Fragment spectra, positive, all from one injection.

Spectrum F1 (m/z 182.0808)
53.0390:5 65.0389:11[C5H5+ (loss of C4H7NO3)] 67.0455:2 91.0546:100[C7H7+ benzyl/tropylium] 95.0494:45[C6H7O+ (piece *c1ccc(O)cc1)] 100.8965:3 105.0452:4 107.0497:14[C7H7O+ hydroxybenzyl] 109.0654:3[C7H9O+ (piece *Cc1ccc(O)cc1)] 119.0495:23[C8H7O+ (loss of CH5NO2)] 123.0444:24[C7H7O2+ (loss of C2H5NO)] 136.0763:37[C8H10NO+ tyrosine immonium] 136.8815:3 147.0446:6[C9H7O2+ (loss of H2O + NH3)] 165.0553:10[C9H9O3+ (loss of NH3)] 166.9859:3
ID: Tyrosine, C9H11NO3, [M+H]+, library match (level 2). SMILES c1cc(O)ccc1CC(N)C(=O)O. Compound class: Carboxylic acids and derivatives. Observed at 9.9 min. Collision energy 53.

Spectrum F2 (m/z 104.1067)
58.0656:100[C3H8N+ (loss of C2H6O)] 60.0812:3 104.1072:8[C5H14NO+ (precursor)]
ID: The ion is C5H14NO+. Likely class: Organonitrogen compounds. Observed at 10.3 min. Collision energy 53.

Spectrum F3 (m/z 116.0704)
58.0656:100[C3H8N+ (loss of C2H2O2)] 59.0734:47
ID: The ion is C5H10NO2+. Observed at 10.4 min. Collision energy 53.
Ranked candidates for C5H10NO2 [M]+: C[N+](C)(C)C(=O)C=O (in silico), p=9% | C[N+](C)(C)C1OC1=O (in silico), p=3% | none of these, p=88%

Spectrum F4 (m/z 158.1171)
55.0183:3 55.0421:2 56.0499:3 58.0656:100[C3H8N+ (loss of C5H8O2)] 70.0654:17[C4H8N+ (loss of C4H8O2)] 73.0524:3 82.0654:6[C5H8N+ (loss of C3H8O2)] 86.0600:2 88.0760:67[C4H10NO+ (loss of C4H6O)] 100.0760:6[C5H10NO+ (loss of C3H6O)] 102.0552:7[C4H8NO2+ (loss of C4H8)] 114.0919:4
ID: The ion is C8H16NO2+. Observed at 10.2 min. Collision energy 53.

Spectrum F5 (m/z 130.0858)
55.0547:2 56.0499:16[C3H6N+ (loss of C3H6O2)] 70.0655:53[C4H8N+ (loss of C2H4O2)] 84.0811:100[C5H10N+ (loss of CH2O2)] 130.0867:23[C6H12NO2+ (precursor)]
ID: Likely formula C6H11NO2 ([M+H]+, ion C6H12NO2+). Likely class: Carboxylic acids and derivatives. Observed at 10.2 min. Collision energy 53.
Ranked candidates for C6H11NO2 [M+H]+: Pipecolic acid, O=C(O)C1CCCCN1, p=34% | N-Methyl-L-proline, CN1CCCC1C(=O)O, p=4% | none of these, p=62%

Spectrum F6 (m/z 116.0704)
55.0547:10[C4H7+ (loss of CH3NO2)] 58.0656:100[C3H8N+ (loss of C2H2O2)] 59.0734:48 72.0810:28[C4H10N+ (loss of CO2)]
ID: The ion is C5H10NO2+. Observed at 10.8 min. Collision energy 53.

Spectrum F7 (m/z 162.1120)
57.0339:17[C3H5O+ (loss of C4H11NO2)] 58.0372:3 58.0655:34[C3H8N+ (loss of C4H8O3)] 59.0381:6 59.0688:9 59.0733:19 60.0812:100[C3H10N+ (loss of C4H6O3)] 61.0846:19 62.0878:4 85.0287:22[C4H5O2+ (loss of C3H11NO)] 86.0320:11 87.0327:28 102.0916:30[C5H12NO+ (loss of C2H4O2)] 103.0392:7[C4H7O3+ (loss of C3H9N)] 103.0951:8 104.0424:17 104.0957:12 105.0435:89 123.0853:2
ID: The ion is C7H16NO3+. Likely class: Organonitrogen compounds. Observed at 10.8 min. Collision energy 53.

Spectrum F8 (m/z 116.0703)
58.0656:100[C3H8N+ (loss of C2H2O2)] 59.0734:47 70.0654:5[C4H8N+ (loss of CH2O2)]
ID: The ion is C5H10NO2+. May be an in-source fragment. Observed at 10.2 min. Collision energy 53.

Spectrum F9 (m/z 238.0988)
67.0545:3[C5H7+ (loss of C8H10ClNO)] 89.0388:11[C7H5+ (loss of C6H12ClNO)] 90.0465:3 98.9998:5[C5H4Cl+ (loss of C8H13NO)] 115.0545:8[C9H7+ (loss of C4H10ClNO)] 116.0624:7 125.0156:100[C7H6Cl+ chlorobenzyl] 128.0623:11[C10H8+•] 129.0701:7[C10H9+ (loss of C3H8ClNO)] 130.0782:2 152.0264:3[C8H7ClN+ (loss of C5H10O)] 153.0701:3 154.0780:2 163.0312:5[C10H8Cl+ (loss of C3H9NO)] 165.0103:3[C9H6ClO+ (loss of C4H11N)] 179.0627:8 207.0576:7 220.0893:8 238.0998:21[C13H17ClNO+ (precursor)]
ID: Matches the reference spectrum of Ketamine. Formula C13H16ClNO, ion [M+H]+, structure O=C1CCCCC1(NC)c1ccccc1Cl. Compound class: Benzenoids / Benzene and substituted derivatives. Observed at 10.8 min. Collision energy 53.

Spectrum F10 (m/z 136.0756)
65.0390:17[C5H5+ (loss of C3H5NO)] 91.0546:100[C7H7+ (loss of CH3NO)] 95.0494:3 107.0495:17[C7H7O+ (loss of CH3N)] 118.0657:2 119.0496:17[C8H7O+ (loss of NH3)] 136.0761:20[C8H10NO+ (precursor)]
ID: The ion is C8H10NO+. Likely class: Phenols. May be an in-source fragment. Observed at 9.9 min. Collision energy 53.

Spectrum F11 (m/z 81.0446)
53.9979:9 54.0343:100[C3H4N+ (loss of HCN)] 55.0801:4 81.0450:37[C4H5N2+ (precursor)]
ID: The ion is C4H5N2+. May be an in-source fragment. Observed at 10.7 min. Collision energy 53.

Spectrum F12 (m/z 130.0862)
56.0500:16[C3H6N+ (loss of C3H6O2)] 84.0811:100[C5H10N+ (loss of CH2O2)] 130.0867:17[C6H12NO2+ (precursor)]
ID: Likely formula C6H11NO2 ([M+H]+, ion C6H12NO2+). Likely class: Carboxylic acids and derivatives. Observed at 9.9 min. Collision energy 53.
Ranked candidates for C6H11NO2 [M+H]+: Pipecolic acid, O=C(O)C1CCCCN1, p=27% | none of these, p=73%

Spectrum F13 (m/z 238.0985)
58.0656:4 89.0389:9[C7H5+ (loss of C6H12ClNO)] 95.0495:2 99.0000:5[C5H4Cl+ (loss of C8H13NO)] 115.0547:8[C9H7+ (loss of C4H10ClNO)] 116.0626:6 125.0157:100[C7H6Cl+ (loss of C6H11NO)] 128.0624:11[C10H8+•] 129.0703:5[C10H9+ (loss of C3H8ClNO)] 149.0155:3[C9H6Cl+ (loss of C4H11NO)] 152.0267:3[C8H7ClN+ (loss of C5H10O)] 153.0708:5 154.0781:2 163.0309:6[C10H8Cl+ (loss of C3H9NO)] 165.0108:3[C9H6ClO+ (loss of C4H11N)] 179.0629:6 189.0464:2 207.0576:7 220.0897:7 238.0999:20[C13H17ClNO+ (precursor)]
ID: Tentative: Ketamine (C13H16ClNO, [M+H]+), CNC1(c2ccccc2Cl)CCCCC1=O, or a close isomer. Class: Benzene and substituted derivatives. Observed at 10.1 min. Collision energy 53.

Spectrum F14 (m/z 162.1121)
57.0339:10[C3H5O+ (loss of C4H11NO2)] 58.0656:20[C3H8N+ (loss of C4H8O3)] 59.0734:13 60.0812:49[C3H10N+ (loss of C4H6O3)] 62.9498:1 85.0286:34[C4H5O2+ (loss of C3H11NO)] 91.9522:5 102.0916:24[C5H12NO+ (loss of C2H4O2)] 103.0393:47[C4H7O3+ (loss of C3H9N)] 162.1129:100[C7H16NO3+ (precursor)]
ID: The ion is C7H16NO3+. Likely class: Organonitrogen compounds. Observed at 10.6 min. Collision energy 53.

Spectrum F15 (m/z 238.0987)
67.0546:4[C5H7+ (loss of C8H10ClNO)] 89.0388:11[C7H5+ (loss of C6H12ClNO)] 98.9997:5[C5H4Cl+ (loss of C8H13NO)] 115.0547:9[C9H7+ (loss of C4H10ClNO)] 116.0625:8 125.0157:100[C7H6Cl+ chlorobenzyl] 128.0625:11[C10H8+•] 129.0704:7[C10H9+ (loss of C3H8ClNO)] 141.0105:2[C7H6ClO+ (loss of C6H11N)] 149.0161:3[C9H6Cl+ (loss of C4H11NO)] 152.0264:4[C8H7ClN+ (loss of C5H10O)] 152.0629:2 153.0704:4 154.0784:3 163.0314:7[C10H8Cl+ (loss of C3H9NO)] 165.0108:3[C9H6ClO+ (loss of C4H11N)] 179.0628:8 207.0575:6 220.0898:8 238.1000:20[C13H17ClNO+ (precursor)]
ID: Neutral formula C13H16ClNO ([M+H]+); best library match Ketamine, SMILES CNC1(c2ccccc2Cl)CCCCC1=O. A positional isomer or stereoisomer could give the same spectrum. (Benzene and substituted derivatives). Observed at 9.6 min. Collision energy 53.

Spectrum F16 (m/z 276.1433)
55.0185:9[C3H3O+] 56.0499:10[C3H6N+] 57.0339:17[C3H5O+] 58.0292:25[C2H4NO+] 59.0371:23 69.0339:22[C4H5O+] 69.0702:18[C5H9+] 70.0289:12[C3H4NO+] 84.0446:8[C4H6NO+ (loss of C8H16O5)] 85.0289:11[C4H5O2+ (loss of C8H17NO4)] 86.0967:37[C5H12N+ (loss of C7H10O6)] 87.0318:29 88.0397:36[C3H6NO2+ (loss of C9H16O4)] 96.0449:8[C5H6NO+ (loss of C7H16O5)] 97.0288:17[C5H5O2+ (loss of C7H17NO4)] 98.0968:16[C6H12N+ (loss of C6H10O6)] 112.0391:24[C5H6NO2+ (loss of C7H16O4)] 128.1074:8[C7H14NO+ (loss of C5H8O5)] 212.1285:16[C11H18NO3+ (loss of CH2O2 + H2O)] 230.1394:39[C11H20NO4+ (loss of CH2O2)] 258.1362:30 276.1449:100[C12H22NO6+ (precursor)]
ID: The ion is C12H22NO6+. Observed at 9.7 min. Collision energy 53.

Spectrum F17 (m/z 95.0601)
51.0234:6[C4H3+ (loss of CH4N2)] 53.0390:8[C4H5+ (loss of CH2N2)] 54.0343:100[C3H4N+ (loss of C2H3N)] 55.0421:4 67.0543:4 77.0386:6
ID: The ion is C5H7N2+. Observed at 10.0 min. Collision energy 53.

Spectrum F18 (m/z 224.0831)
56.9427:8 67.0544:4[C5H7+ (loss of C7H8ClNO)] 72.9373:6 89.0390:8[C7H5+ (loss of C5H10ClNO)] 115.0545:10[C9H7+ (loss of C3H8ClNO)] 116.0626:15[C9H8+•] 125.0157:100[C7H6Cl+ (loss of C5H9NO)] 128.0626:9 129.0700:4[C10H9+ (loss of C2H6ClNO)] 152.0616:5 153.0700:7 154.0780:5 179.0625:8[C11H12Cl+ (loss of CH3NO)] 207.0574:18[C12H12ClO+ (loss of NH3)] 224.0849:8[C12H15ClNO+ (precursor)]
ID: The ion is C12H15ClNO+. Likely class: Benzene and substituted derivatives. Observed at 10.7 min. Collision energy 53.

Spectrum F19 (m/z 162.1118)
53.9637:1 57.0340:10[C3H5O+ (loss of C4H11NO2)] 58.0657:21[C3H8N+ (loss of C4H8O3)] 59.0734:13 60.0812:51[C3H10N+ (loss of C4H6O3)] 77.0236:1 85.0288:27[C4H5O2+ (loss of C3H11NO)] 91.9492:3 91.9543:2 102.0917:22[C5H12NO+ (loss of C2H4O2)] 103.0393:43[C4H7O3+ (loss of C3H9N)] 136.8912:2 162.1130:100[C7H16NO3+ (precursor)]
ID: The ion is C7H16NO3+. Likely class: Organonitrogen compounds. Observed at 9.8 min. Collision energy 53.

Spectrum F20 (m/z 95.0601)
54.0343:100[C3H4N+ (loss of C2H3N)] 55.0421:3 95.0607:3[C5H7N2+ (precursor)]
ID: The ion is C5H7N2+. Observed at 10.4 min. Collision energy 53.

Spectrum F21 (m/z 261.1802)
58.0656:47[C3H8N+] 59.0734:11 84.0811:23[C5H10N+ (loss of C7H15NO4)] 102.0554:3 118.0866:28[C5H12NO2+ (loss of C7H13NO2)] 144.1024:100[C7H14NO2+ (loss of C5H11NO2)] 261.1811:3[C12H25N2O4+ (precursor)]
ID: C12H25N2O4+ fits the precursor and fragments; [M+H]+ of C12H24N2O4. Structure not assigned. Observed at 9.9 min. Collision energy 53.

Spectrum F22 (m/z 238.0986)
67.0545:3[C5H7+ (loss of C8H10ClNO)] 89.0388:10[C7H5+ (loss of C6H12ClNO)] 90.0466:2 98.9997:4[C5H4Cl+ (loss of C8H13NO)] 115.0545:8[C9H7+ (loss of C4H10ClNO)] 116.0623:7 125.0156:100[C7H6Cl+ chlorobenzyl] 128.0623:11[C10H8+•] 129.0700:6[C10H9+ (loss of C3H8ClNO)] 149.0160:2[C9H6Cl+ (loss of C4H11NO)] 151.0310:2[C9H8Cl+ (loss of C4H9NO)] 152.0269:3[C8H7ClN+ (loss of C5H10O)] 152.0619:2 153.0704:5 154.0777:2 163.0313:6[C10H8Cl+ (loss of C3H9NO)] 165.0101:2[C9H6ClO+ (loss of C4H11N)] 179.0625:8 207.0576:6 220.0890:7 238.0997:20[C13H17ClNO+ (precursor)]
ID: Ketamine, C13H16ClNO, [M+H]+, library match (level 2). SMILES CNC1(c2ccccc2Cl)CCCCC1=O. (Benzenoids > Benzene and substituted derivatives). Observed at 10.5 min. Collision energy 53.

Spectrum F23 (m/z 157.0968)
70.0654:100[C4H8N+ (loss of C3H5NO2)] 116.0711:18[C5H10NO2+ (loss of C2H3N)] 157.0977:17[C7H13N2O2+ (precursor)]
ID: Likely formula C7H12N2O2 ([M+H]+, ion C7H13N2O2+). Likely class: Carboxylic acids and derivatives. Observed at 10.7 min. Collision energy 53.

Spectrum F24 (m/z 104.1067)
58.0656:68[C3H8N+ dimethyliminium] 59.0733:3 60.0812:55[C3H10N+ protonated trimethylamine] 104.1073:100[C5H14NO+ (precursor)]
ID: [M]+ of C5H14NO: Choline, C[N+](C)(C)CCO. Likely class: Organonitrogen compounds. Observed at 10.7 min. Collision energy 53.
Ranked candidates for C5H14NO [M]+: Choline, C[N+](C)(C)CCO, p=92% | none of these, p=8%

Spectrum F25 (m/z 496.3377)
51.9262:3 56.0500:17[C3H6N+] 57.0704:4[C4H9+] 58.0657:10[C3H8N+] 60.0812:46[C3H10N+] 70.0656:5[C4H8N+] 71.0733:75 81.0694:3 86.0967:100[C5H12N+] 98.9845:76[H4O4P+] 104.1073:54[C5H14NO+] 125.0002:54[C2H6O4P+] 184.0742:44[C5H15NO4P+] 217.9088:3 387.1815:4 478.3325:5 496.3415:87[C24H51NO7P+ (precursor)]
ID: Fragments are those of a lysophosphatidylcholine. Mass fits LPC 16:0, C24H50NO7P, as [M+H]+. The spectrum gives chain length, not branching or attachment site. Observed at 9.8 min. Collision energy 53.

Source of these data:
Organism or sample type: Rattus norvegicus
Instrument: Thermo Q Exactive Orbitrap
Treatment: fluoxetine
Time: 3 weeks treatment
Dose: 15 mg/kg/day
Material: serum
Health: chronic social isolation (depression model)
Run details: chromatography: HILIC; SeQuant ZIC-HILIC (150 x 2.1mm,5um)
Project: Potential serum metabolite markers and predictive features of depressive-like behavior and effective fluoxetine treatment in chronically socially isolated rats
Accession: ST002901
